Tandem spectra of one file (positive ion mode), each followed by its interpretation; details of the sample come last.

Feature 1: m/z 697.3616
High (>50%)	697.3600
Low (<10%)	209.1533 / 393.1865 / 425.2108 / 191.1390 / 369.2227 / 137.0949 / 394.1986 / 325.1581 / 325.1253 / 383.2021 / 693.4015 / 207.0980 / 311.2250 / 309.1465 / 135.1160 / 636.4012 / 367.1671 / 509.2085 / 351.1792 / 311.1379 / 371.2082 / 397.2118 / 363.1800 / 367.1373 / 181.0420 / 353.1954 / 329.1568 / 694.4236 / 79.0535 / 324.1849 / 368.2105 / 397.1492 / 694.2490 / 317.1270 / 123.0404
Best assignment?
Ion C38H46FN8O4+; neutral C38H45FN8O4, RDBE 20; structure open. RT 2.8 min.

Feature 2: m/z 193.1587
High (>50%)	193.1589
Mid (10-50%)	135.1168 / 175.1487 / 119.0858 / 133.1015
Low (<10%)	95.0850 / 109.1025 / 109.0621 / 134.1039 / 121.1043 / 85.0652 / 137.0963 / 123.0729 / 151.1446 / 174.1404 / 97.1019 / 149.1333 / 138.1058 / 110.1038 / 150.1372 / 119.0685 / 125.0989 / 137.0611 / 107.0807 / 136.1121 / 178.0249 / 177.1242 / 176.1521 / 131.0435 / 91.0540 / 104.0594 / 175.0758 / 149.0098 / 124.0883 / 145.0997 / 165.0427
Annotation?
Fragment formulas: 175.1487 C13H19+, 135.1168 C10H15+, 133.1015 C10H13+, 119.0858 C9H11+. The ion is C13H21O+. RT 3.4 min.
Ranked candidates for C13H20O [M+H]+: beta-ionone, CC(=O)C=CC1=C(C)CCCC1(C)C, p=0.24; Ionone, CC(=O)C=CC1C(C)=CCCC1(C)C, p=0.15; pseudoionone, CC(=O)C=CC=C(C)CCC=C(C)C, p=0.08; 4-(2,3,3-trimethylcyclohexen-1-yl)but-3-en-2-one, CC(=O)C=CC1=C(C)C(C)(C)CCC1, p=0.06; something else, p=0.47

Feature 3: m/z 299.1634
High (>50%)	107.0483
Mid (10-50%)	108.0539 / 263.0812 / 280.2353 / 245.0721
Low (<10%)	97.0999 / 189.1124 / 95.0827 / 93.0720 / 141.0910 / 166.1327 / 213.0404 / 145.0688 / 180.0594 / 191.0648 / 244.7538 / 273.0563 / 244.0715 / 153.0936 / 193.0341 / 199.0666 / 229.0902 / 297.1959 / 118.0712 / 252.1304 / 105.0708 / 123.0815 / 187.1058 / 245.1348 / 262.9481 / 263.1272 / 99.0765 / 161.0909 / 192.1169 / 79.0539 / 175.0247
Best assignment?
The ion is C19H23O3+. RT 4.8 min.

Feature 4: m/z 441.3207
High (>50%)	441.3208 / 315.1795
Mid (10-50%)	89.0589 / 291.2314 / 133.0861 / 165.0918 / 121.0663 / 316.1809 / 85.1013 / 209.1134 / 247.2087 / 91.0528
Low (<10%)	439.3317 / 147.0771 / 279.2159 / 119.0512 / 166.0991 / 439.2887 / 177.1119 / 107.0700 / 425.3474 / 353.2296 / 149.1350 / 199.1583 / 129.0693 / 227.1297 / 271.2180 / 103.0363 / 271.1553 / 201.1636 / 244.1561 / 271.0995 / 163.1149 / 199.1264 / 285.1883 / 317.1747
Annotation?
Likely formula C25H44O6 ([M+H]+, ion C25H45O6+). RT 6.2 min.
Ranked candidates for C25H44O6 [M+H]+: CCCCCCC(C)(C)c1ccc(OCCOCCOCCOCCOCCO)cc1, p=0.23; CCCCCCCCCc1ccc(OCCOCCOCCOCCOCCO)cc1, p=0.22; something else, p=0.55

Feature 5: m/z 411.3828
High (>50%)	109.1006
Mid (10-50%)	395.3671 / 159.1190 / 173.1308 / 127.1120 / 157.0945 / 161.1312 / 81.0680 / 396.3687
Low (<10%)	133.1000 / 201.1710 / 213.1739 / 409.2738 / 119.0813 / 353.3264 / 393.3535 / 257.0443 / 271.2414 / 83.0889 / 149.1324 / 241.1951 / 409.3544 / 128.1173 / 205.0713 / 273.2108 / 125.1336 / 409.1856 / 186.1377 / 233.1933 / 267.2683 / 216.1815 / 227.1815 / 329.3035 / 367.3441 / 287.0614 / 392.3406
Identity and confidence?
Assigned ions: 161.1312 C12H17+, 127.1120 C8H15O+, 109.1006 C8H13+. The ion is C26H51O3+. RT 8.2 min.
Ranked candidates for C26H50O3 [M+H]+: 4-(oxolan-2-yl)butan-2-yl octadecanoate, CCCCCCCCCCCCCCCCCC(=O)OC(C)CCC1CCCO1, p=0.14; octyl (Z,12R)-12-hydroxyoctadec-9-enoate, CCCCCCCCOC(=O)CCCCCCCC=CCC(O)CCCCCC, p=0.05; 6-(oxiran-2-yl)hexyl octadecanoate, CCCCCCCCCCCCCCCCCC(=O)OCCCCCCC1CO1, p=0.04; something else, p=0.77
